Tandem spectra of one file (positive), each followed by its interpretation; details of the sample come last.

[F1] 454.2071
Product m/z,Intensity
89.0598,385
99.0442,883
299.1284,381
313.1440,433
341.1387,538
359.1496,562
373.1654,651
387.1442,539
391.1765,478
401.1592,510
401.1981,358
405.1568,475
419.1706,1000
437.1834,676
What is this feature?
Ion C22H32NO9+, likely [M+NH4]+ of C22H28O9; structure open. Estimated probability 0.96. Elutes at 389 s.
Fragment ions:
419.1706: C22H27O8+ (loss of H2O + NH3)
401.1592: C22H25O7+ (loss of 2 H2O + NH3)
391.1765: C21H27O7+ (loss of CH5NO2)
387.1442: C21H23O7+ (loss of CH9NO2)
373.1654: C21H25O6+ (loss of CH7NO3)
359.1496: C20H23O6+ (loss of C2H9NO3)
341.1387: C20H21O5+
313.1440: C19H21O4+
99.0442: C5H7O2+
89.0598: C4H9O2+

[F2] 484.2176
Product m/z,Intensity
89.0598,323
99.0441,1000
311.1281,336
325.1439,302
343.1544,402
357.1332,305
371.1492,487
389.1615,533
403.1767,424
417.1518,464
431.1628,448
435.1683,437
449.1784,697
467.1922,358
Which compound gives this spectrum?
Ion C23H34NO10+, likely [M+NH4]+ of C23H30O10; structure open. Estimated probability 0.96. Elutes at 393 s.
Fragment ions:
467.1922: C23H31O10+ (loss of NH3)
403.1767: C22H27O7+ (loss of CH7NO3)
371.1492: C21H23O6+
357.1332: C20H21O6+
343.1544: C20H23O5+
325.1439: C20H21O4+
99.0441: C5H7O2+
89.0598: C4H9O2+

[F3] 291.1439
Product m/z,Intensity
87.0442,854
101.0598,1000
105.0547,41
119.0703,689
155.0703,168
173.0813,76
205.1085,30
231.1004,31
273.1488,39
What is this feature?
Ion C13H23O7+, likely [M+H]+ of C13H22O7; structure open. Estimated probability 0.98. Elutes at 378 s.
Fragment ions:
173.0813: C8H13O4+
155.0703: C8H11O3+
119.0703: C5H11O3+
105.0547: C4H9O3+
101.0598: C5H9O2+
87.0442: C4H7O2+

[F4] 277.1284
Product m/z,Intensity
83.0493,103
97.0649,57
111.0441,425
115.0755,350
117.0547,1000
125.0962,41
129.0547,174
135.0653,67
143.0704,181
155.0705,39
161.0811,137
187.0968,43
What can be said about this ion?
Ion C12H21O7+, likely [M+H]+ of C12H20O7; structure open. Estimated probability 0.99. Elutes at 389 s.
Fragment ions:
187.0968: C9H15O4+ (loss of C3H6O3)
161.0811: C7H13O4+
143.0704: C7H11O3+
135.0653: C5H11O4+
129.0547: C6H9O3+
125.0962: C8H13O+
117.0547: C5H9O3+
115.0755: C6H11O2+
111.0441: C6H7O2+
97.0649: C6H9O+
83.0493: C5H7O+

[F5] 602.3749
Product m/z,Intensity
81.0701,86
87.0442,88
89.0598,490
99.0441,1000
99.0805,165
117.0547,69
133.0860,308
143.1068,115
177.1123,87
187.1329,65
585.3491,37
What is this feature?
Ion C27H56NO13+, likely [M+NH4]+ of C27H52O13; structure open. Estimated probability 0.99. Elutes at 411 s.
Fragment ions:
187.1329: C10H19O3+
177.1123: C8H17O4+
143.1068: C8H15O2+
133.0860: C6H13O3+
117.0547: C5H9O3+
99.0805: C6H11O+
99.0441: C5H7O2+
89.0598: C4H9O2+
87.0442: C4H7O2+
81.0701: C6H9+

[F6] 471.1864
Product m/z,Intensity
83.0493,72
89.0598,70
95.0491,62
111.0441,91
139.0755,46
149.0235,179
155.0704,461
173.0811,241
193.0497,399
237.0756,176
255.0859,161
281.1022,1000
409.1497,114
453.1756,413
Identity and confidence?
Best ion formula, uncertain: C22H31O11+. Estimated probability 0.55. Elutes at 414 s.
Fragment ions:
453.1756: C22H29O10+ (loss of H2O)
409.1497: C20H25O9+ (loss of C2H6O2)
281.1022: C14H17O6+
255.0859: C12H15O6+
237.0756: C12H13O5+
193.0497: C10H9O4+
173.0811: C8H13O4+
155.0704: C8H11O3+
149.0235: C8H5O3+
139.0755: C8H11O2+
111.0441: C6H7O2+
95.0491: C6H7O+
89.0598: C4H9O2+
83.0493: C5H7O+

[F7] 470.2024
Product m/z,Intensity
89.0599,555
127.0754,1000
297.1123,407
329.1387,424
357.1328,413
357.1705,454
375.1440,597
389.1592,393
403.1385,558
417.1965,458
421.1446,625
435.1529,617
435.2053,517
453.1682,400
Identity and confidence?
Ion C22H32NO10+, likely [M+NH4]+ of C22H28O10; structure open. Estimated probability 0.93. Elutes at 408 s.
Fragment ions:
403.1385: C21H23O8+ (loss of CH9NO2)
389.1592: C21H25O7+ (loss of CH7NO3)
375.1440: C20H23O7+ (loss of C2H9NO3)
357.1705: C21H25O5+
357.1328: C20H21O6+
329.1387: C19H21O5+
127.0754: C7H11O2+
89.0599: C4H9O2+

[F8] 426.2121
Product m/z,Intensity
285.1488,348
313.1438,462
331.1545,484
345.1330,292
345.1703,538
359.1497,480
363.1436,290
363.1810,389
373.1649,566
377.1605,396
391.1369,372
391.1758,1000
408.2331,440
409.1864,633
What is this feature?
Ion C21H32NO8+, likely [M+NH4]+ of C21H28O8; structure open. Estimated probability 0.95. Elutes at 396 s.
Fragment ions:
409.1864: C21H29O8+ (loss of NH3)
391.1758: C21H27O7+ (loss of H2O + NH3)
377.1605: C20H25O7+ (loss of CH7NO)
373.1649: C21H25O6+ (loss of 2 H2O + NH3)
363.1810: C20H27O6+ (loss of CH5NO2)
363.1436: C19H23O7+ (loss of C2H9NO)
359.1497: C20H23O6+ (loss of CH9NO2)
345.1703: C20H25O5+ (loss of CH7NO3)
345.1330: C19H21O6+ (loss of C2H11NO2)
331.1545: C19H23O5+ (loss of C2H9NO3)
313.1438: C19H21O4+
285.1488: C18H21O3+

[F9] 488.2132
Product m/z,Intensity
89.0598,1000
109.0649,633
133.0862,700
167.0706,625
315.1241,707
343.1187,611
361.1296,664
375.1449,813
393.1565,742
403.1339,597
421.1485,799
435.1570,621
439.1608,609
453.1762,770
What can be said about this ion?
Ion C22H34NO11+, likely [M+NH4]+ of C22H30O11; structure open. Estimated probability 0.95. Elutes at 377 s.
Fragment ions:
453.1762: C22H29O10+ (loss of H2O + NH3)
439.1608: C21H27O10+ (loss of CH7NO)
421.1485: C21H25O9+ (loss of CH9NO2)
375.1449: C20H23O7+
361.1296: C19H21O7+
343.1187: C19H19O6+
167.0706: C9H11O3+
133.0862: C6H13O3+
109.0649: C7H9O+
89.0598: C4H9O2+

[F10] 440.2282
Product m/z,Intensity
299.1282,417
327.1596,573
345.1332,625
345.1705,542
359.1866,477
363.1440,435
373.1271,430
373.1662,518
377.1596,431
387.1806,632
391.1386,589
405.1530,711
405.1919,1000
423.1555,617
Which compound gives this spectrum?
Ion C22H34NO8+, likely [M+NH4]+ of C22H30O8; structure open. Estimated probability 0.99. Elutes at 412 s.
Fragment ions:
405.1919: C22H29O7+ (loss of H2O + NH3)
387.1806: C22H27O6+ (loss of 2 H2O + NH3)
377.1596: C20H25O7+ (loss of C2H9NO)
373.1662: C21H25O6+ (loss of CH9NO2)
363.1440: C19H23O7+ (loss of C3H11NO)
359.1866: C21H27O5+ (loss of CH7NO3)
345.1705: C20H25O5+ (loss of C2H9NO3)
345.1332: C19H21O6+ (loss of C3H13NO2)
327.1596: C20H23O4+

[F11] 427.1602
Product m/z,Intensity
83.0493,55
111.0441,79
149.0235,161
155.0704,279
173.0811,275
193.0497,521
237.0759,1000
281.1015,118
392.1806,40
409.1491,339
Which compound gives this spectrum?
Ion C20H27O10+, likely [M+H]+ of C20H26O10; structure open. Estimated probability 0.87. Elutes at 405 s.
Fragment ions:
409.1491: C20H25O9+ (loss of H2O)
281.1015: C14H17O6+
237.0759: C12H13O5+
193.0497: C10H9O4+
173.0811: C8H13O4+
155.0704: C8H11O3+
149.0235: C8H5O3+
111.0441: C6H7O2+
83.0493: C5H7O+

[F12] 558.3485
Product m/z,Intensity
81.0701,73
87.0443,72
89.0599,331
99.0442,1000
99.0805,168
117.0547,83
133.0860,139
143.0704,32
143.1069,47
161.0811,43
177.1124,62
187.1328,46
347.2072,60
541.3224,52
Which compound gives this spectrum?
Ion C25H52NO12+, likely [M+NH4]+ of C25H48O12; structure open. Estimated probability 0.96. Elutes at 394 s.
Fragment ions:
541.3224: C25H49O12+ (loss of NH3)
187.1328: C10H19O3+
177.1124: C8H17O4+
161.0811: C7H13O4+
143.1069: C8H15O2+
133.0860: C6H13O3+
117.0547: C5H9O3+
99.0805: C6H11O+
99.0442: C5H7O2+
89.0599: C4H9O2+
87.0443: C4H7O2+
81.0701: C6H9+

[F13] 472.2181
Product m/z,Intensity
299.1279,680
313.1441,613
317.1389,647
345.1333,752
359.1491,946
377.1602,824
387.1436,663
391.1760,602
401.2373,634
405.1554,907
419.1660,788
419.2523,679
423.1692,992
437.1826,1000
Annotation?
Ion C22H34NO10+, likely [M+NH4]+ of C22H30O10; structure open. Estimated probability 0.95. Elutes at 401 s.
Fragment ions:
437.1826: C22H29O9+ (loss of H2O + NH3)
405.1554: C21H25O8+ (loss of CH9NO2)
391.1760: C21H27O7+ (loss of CH7NO3)
387.1436: C21H23O7+ (loss of CH11NO3)
377.1602: C20H25O7+ (loss of C2H9NO3)
359.1491: C20H23O6+
345.1333: C19H21O6+
313.1441: C19H21O4+

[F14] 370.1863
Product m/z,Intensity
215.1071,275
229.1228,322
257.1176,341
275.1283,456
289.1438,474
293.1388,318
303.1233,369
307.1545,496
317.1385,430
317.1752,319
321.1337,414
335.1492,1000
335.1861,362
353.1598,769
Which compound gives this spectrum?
Ion C18H28NO7+, likely [M+NH4]+ of C18H24O7; structure open. Estimated probability 0.97. Elutes at 393 s.
Fragment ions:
353.1598: C18H25O7+ (loss of NH3)
335.1492: C18H23O6+ (loss of H2O + NH3)
321.1337: C17H21O6+ (loss of CH7NO)
317.1385: C18H21O5+ (loss of 2 H2O + NH3)
307.1545: C17H23O5+ (loss of CH5NO2)
303.1233: C17H19O5+ (loss of CH9NO2)
293.1388: C16H21O5+ (loss of C2H7NO2)
289.1438: C17H21O4+ (loss of CH7NO3)
275.1283: C16H19O4+ (loss of C2H9NO3)
257.1176: C16H17O3+
229.1228: C15H17O2+

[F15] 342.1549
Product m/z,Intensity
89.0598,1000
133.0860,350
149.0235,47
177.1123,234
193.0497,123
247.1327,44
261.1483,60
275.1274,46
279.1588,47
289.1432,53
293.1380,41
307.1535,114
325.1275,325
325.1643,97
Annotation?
Ion C16H24NO7+, likely [M+NH4]+ of C16H20O7; structure open. Estimated probability 0.94. Elutes at 396 s.
Possible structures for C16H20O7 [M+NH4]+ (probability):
O=C1OCCOCCOCCOCCOC(=O)c2cccc1c2 (25%)
O=C1OCCOCCOCCOCCOC(=O)c2ccccc21 (24%)
something else (51%)
Fragment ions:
325.1275: C16H21O7+ (loss of NH3)
247.1327: C15H19O3+ (loss of CH5NO4)
193.0497: C10H9O4+
177.1123: C8H17O4+
149.0235: C8H5O3+
133.0860: C6H13O3+
89.0598: C4H9O2+

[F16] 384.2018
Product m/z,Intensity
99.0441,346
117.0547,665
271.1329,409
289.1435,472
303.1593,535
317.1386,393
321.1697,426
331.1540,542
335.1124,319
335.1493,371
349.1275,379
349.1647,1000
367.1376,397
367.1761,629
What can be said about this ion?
Ion C19H30NO7+, likely [M+NH4]+ of C19H26O7; structure open. Estimated probability 0.98. Elutes at 399 s.
Fragment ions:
367.1761: C19H27O7+ (loss of NH3)
349.1647: C19H25O6+ (loss of H2O + NH3)
335.1493: C18H23O6+ (loss of CH7NO)
331.1540: C19H23O5+ (loss of 2 H2O + NH3)
321.1697: C18H25O5+ (loss of CH5NO2)
317.1386: C18H21O5+ (loss of CH9NO2)
303.1593: C18H23O4+ (loss of CH7NO3)
289.1435: C17H21O4+ (loss of C2H9NO3)
271.1329: C17H19O3+
117.0547: C5H9O3+
99.0441: C5H7O2+

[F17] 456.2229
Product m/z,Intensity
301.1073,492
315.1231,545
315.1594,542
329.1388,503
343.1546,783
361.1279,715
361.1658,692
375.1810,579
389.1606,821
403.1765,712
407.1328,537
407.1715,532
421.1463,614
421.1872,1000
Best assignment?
Ion C22H34NO9+, likely [M+NH4]+ of C22H30O9; structure open. Estimated probability 0.99. Elutes at 394 s.
Fragment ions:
421.1872: C22H29O8+ (loss of H2O + NH3)
407.1715: C21H27O8+ (loss of CH7NO)
403.1765: C22H27O7+ (loss of 2 H2O + NH3)
389.1606: C21H25O7+ (loss of CH9NO2)
375.1810: C21H27O6+ (loss of CH7NO3)
361.1658: C20H25O6+ (loss of C2H9NO3)
361.1279: C19H21O7+ (loss of C3H13NO2)
343.1546: C20H23O5+
329.1388: C19H21O5+
315.1594: C19H23O4+

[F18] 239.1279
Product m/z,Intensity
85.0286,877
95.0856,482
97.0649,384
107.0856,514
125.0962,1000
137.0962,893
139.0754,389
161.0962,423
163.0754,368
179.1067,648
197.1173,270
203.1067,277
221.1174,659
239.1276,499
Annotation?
Ion C13H19O4+, likely [M+H]+ of C13H18O4; structure open. Estimated probability 0.96. Elutes at 376 s.
Fragment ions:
239.1276: C13H19O4+ (precursor)
221.1174: C13H17O3+ (loss of H2O)
203.1067: C13H15O2+ (loss of 2 H2O)
197.1173: C11H17O3+ (loss of C2H2O)
179.1067: C11H15O2+ (loss of C2H4O2)
163.0754: C10H11O2+ (loss of C3H8O2)
161.0962: C11H13O+ (loss of C2H6O3)
139.0754: C8H11O2+
137.0962: C9H13O+
125.0962: C8H13O+
107.0856: C8H11+
97.0649: C6H9O+
95.0856: C7H11+
85.0286: C4H5O2+

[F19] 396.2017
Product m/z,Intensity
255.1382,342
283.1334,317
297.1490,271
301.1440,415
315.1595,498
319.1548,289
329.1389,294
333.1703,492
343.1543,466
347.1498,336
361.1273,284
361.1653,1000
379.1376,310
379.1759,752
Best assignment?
Ion C20H30NO7+, likely [M+NH4]+ of C20H26O7; structure open. Estimated probability 0.97. Elutes at 398 s.
Fragment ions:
379.1759: C20H27O7+ (loss of NH3)
361.1653: C20H25O6+ (loss of H2O + NH3)
347.1498: C19H23O6+ (loss of CH7NO)
343.1543: C20H23O5+ (loss of 2 H2O + NH3)
333.1703: C19H25O5+ (loss of CH5NO2)
329.1389: C19H21O5+ (loss of CH9NO2)
319.1548: C18H23O5+ (loss of C2H7NO2)
315.1595: C19H23O4+ (loss of CH7NO3)
301.1440: C18H21O4+ (loss of C2H9NO3)
297.1490: C19H21O3+ (loss of CH9NO4)
283.1334: C18H19O3+
255.1382: C17H19O2+

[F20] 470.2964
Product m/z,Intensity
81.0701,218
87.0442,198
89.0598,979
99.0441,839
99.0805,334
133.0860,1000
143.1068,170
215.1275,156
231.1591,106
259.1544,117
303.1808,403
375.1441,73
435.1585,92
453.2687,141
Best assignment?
Ion C21H44NO10+, likely [M+NH4]+ of C21H40O10; structure open. Estimated probability 0.91. Elutes at 387 s.
Fragment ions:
453.2687: C21H41O10+ (loss of NH3)
231.1591: C12H23O4+
215.1275: C11H19O4+
143.1068: C8H15O2+
133.0860: C6H13O3+
99.0805: C6H11O+
99.0441: C5H7O2+
89.0598: C4H9O2+
87.0442: C4H7O2+
81.0701: C6H9+

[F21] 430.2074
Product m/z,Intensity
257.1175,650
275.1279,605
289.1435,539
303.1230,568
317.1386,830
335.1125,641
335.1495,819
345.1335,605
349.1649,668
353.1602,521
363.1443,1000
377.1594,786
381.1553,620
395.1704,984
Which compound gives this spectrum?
Ion C20H32NO9+, likely [M+NH4]+ of C20H28O9; structure open. Estimated probability 1.00. Elutes at 382 s.
Fragment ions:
395.1704: C20H27O8+ (loss of H2O + NH3)
381.1553: C19H25O8+ (loss of CH7NO)
377.1594: C20H25O7+ (loss of 2 H2O + NH3)
363.1443: C19H23O7+ (loss of CH9NO2)
353.1602: C18H25O7+ (loss of C2H7NO2)
349.1649: C19H25O6+ (loss of CH7NO3)
345.1335: C19H21O6+ (loss of CH11NO3)
335.1495: C18H23O6+ (loss of C2H9NO3)
335.1125: C17H19O7+ (loss of C3H13NO2)
317.1386: C18H21O5+
303.1230: C17H19O5+
289.1435: C17H21O4+

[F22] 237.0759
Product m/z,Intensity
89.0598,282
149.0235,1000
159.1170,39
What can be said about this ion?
Composition C12H13O5+; not identified further. Estimated probability 1.00. Elutes at 397 s.
Fragment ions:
149.0235: C8H5O3+ (loss of C4H8O2)
89.0598: C4H9O2+

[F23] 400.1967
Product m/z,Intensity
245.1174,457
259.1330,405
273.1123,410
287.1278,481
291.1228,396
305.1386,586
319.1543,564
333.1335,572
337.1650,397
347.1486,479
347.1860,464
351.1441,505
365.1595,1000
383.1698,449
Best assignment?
Ion C19H30NO8+, likely [M+NH4]+ of C19H26O8; structure open. Estimated probability 0.96. Elutes at 384 s.
Fragment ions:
383.1698: C19H27O8+ (loss of NH3)
365.1595: C19H25O7+ (loss of H2O + NH3)
351.1441: C18H23O7+ (loss of CH7NO)
347.1486: C19H23O6+ (loss of 2 H2O + NH3)
337.1650: C18H25O6+ (loss of CH5NO2)
333.1335: C18H21O6+ (loss of CH9NO2)
319.1543: C18H23O5+ (loss of CH7NO3)
305.1386: C17H21O5+ (loss of C2H9NO3)
291.1228: C16H19O5+
287.1278: C17H19O4+
273.1123: C16H17O4+
259.1330: C16H19O3+

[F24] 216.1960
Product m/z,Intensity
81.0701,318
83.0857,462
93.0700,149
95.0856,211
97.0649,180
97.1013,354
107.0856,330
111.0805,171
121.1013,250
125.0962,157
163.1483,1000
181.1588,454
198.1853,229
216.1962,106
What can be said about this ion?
Composition C12H26NO2+; not identified further. Estimated probability 1.00. Elutes at 411 s.
Fragment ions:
216.1962: C12H26NO2+ (precursor)
198.1853: C12H24NO+ (loss of H2O)
181.1588: C12H21O+ (loss of H2O + NH3)
163.1483: C12H19+ (loss of 2 H2O + NH3)
121.1013: C9H13+ (loss of C3H13NO2)
111.0805: C7H11O+
107.0856: C8H11+
97.1013: C7H13+
97.0649: C6H9O+
95.0856: C7H11+
93.0700: C7H9+
83.0857: C6H11+
81.0701: C6H9+

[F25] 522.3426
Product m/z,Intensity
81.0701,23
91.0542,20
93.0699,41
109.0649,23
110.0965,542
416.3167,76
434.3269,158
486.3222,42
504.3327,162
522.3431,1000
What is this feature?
Composition C29H48NO7+; not identified further. Estimated probability 0.99. Elutes at 408 s.
Fragment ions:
522.3431: C29H48NO7+ (precursor)
504.3327: C29H46NO6+ (loss of H2O)
486.3222: C29H44NO5+ (loss of 2 H2O)
434.3269: C26H44NO4+ (loss of C3H4O3)
416.3167: C26H42NO3+
110.0965: C7H12N+
109.0649: C7H9O+
93.0699: C7H9+
81.0701: C6H9+

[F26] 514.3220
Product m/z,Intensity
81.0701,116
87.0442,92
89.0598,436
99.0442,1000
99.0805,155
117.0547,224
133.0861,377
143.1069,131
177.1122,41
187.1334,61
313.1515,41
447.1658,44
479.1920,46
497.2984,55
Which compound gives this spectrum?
Ion C23H48NO11+, likely [M+NH4]+ of C23H44O11; structure open. Estimated probability 0.92. Elutes at 401 s.
Fragment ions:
187.1334: C10H19O3+
177.1122: C8H17O4+
143.1069: C8H15O2+
133.0861: C6H13O3+
117.0547: C5H9O3+
99.0805: C6H11O+
99.0442: C5H7O2+
89.0598: C4H9O2+
87.0442: C4H7O2+
81.0701: C6H9+

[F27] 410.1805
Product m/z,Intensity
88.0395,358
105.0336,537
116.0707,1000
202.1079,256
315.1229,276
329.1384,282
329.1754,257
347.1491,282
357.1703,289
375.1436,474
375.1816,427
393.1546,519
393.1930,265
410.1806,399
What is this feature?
Composition C20H28NO8+; not identified further. Estimated probability 0.99. Elutes at 388 s.
Fragment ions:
410.1806: C20H28NO8+ (precursor)
393.1546: C20H25O8+ (loss of NH3)
375.1436: C20H23O7+ (loss of H2O + NH3)
347.1491: C19H23O6+ (loss of CH5NO2)
329.1384: C19H21O5+ (loss of CH7NO3)
315.1229: C18H19O5+ (loss of C2H9NO3)
202.1079: C9H16NO4+
105.0336: C7H5O+

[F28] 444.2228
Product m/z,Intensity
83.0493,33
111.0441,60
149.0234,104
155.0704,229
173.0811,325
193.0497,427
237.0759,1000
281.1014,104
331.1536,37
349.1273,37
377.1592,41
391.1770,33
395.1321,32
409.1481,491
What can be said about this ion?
Ion C21H34NO9+, likely [M+NH4]+ of C21H30O9; structure open. Estimated probability 0.94. Elutes at 406 s.
Fragment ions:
377.1592: C20H25O7+ (loss of CH9NO2)
281.1014: C14H17O6+
237.0759: C12H13O5+
193.0497: C10H9O4+
173.0811: C8H13O4+
155.0704: C8H11O3+
149.0234: C8H5O3+
111.0441: C6H7O2+

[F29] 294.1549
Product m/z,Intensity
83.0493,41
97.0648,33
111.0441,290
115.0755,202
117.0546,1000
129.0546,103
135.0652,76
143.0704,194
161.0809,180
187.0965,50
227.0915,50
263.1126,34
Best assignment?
Ion C12H24NO7+, likely [M+NH4]+ of C12H20O7; structure open. Estimated probability 0.99. Elutes at 386 s.
Fragment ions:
227.0915: C11H15O5+ (loss of CH9NO2)
187.0965: C9H15O4+
161.0809: C7H13O4+
143.0704: C7H11O3+
135.0652: C5H11O4+
129.0546: C6H9O3+
117.0546: C5H9O3+
115.0755: C6H11O2+
111.0441: C6H7O2+
83.0493: C5H7O+

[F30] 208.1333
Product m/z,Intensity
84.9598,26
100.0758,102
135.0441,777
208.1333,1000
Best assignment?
Composition C12H18NO2+; not identified further. Estimated probability 1.00. Elutes at 405 s.
Fragment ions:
208.1333: C12H18NO2+ (precursor)
135.0441: C8H7O2+ (loss of C4H11N)
100.0758: C5H10NO+

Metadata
Source given for the study: environmental samples
Acquired on: Q Exactive
Study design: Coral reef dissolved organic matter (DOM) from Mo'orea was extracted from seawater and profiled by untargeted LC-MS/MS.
Material: seawater DOM (PPL extract)
Method: Q Exactive LC-MS/MS, PPL extract
Setting: coral reef, Mo'orea
Project: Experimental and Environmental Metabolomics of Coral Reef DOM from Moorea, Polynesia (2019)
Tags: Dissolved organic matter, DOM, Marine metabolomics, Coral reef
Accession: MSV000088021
